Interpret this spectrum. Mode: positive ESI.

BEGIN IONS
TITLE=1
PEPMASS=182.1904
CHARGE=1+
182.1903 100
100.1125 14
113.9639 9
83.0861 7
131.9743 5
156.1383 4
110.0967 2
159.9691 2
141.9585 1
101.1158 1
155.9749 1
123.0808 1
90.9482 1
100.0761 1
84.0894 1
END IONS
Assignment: Composition C12H24N+; not identified further. Estimated probability 0.99. RT = 2.5 min.
Peaks:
- 83.0861 = C6H11+ (loss of C6H13N)
- 100.1125 = C6H14N+ (loss of C6H10)
- 110.0967 = C7H12N+ (loss of C5H12)
- 182.1903 = C12H24N+ precursor

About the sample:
Organism or sample type: Homo sapiens
Acquired on: Q Exactive
Preparation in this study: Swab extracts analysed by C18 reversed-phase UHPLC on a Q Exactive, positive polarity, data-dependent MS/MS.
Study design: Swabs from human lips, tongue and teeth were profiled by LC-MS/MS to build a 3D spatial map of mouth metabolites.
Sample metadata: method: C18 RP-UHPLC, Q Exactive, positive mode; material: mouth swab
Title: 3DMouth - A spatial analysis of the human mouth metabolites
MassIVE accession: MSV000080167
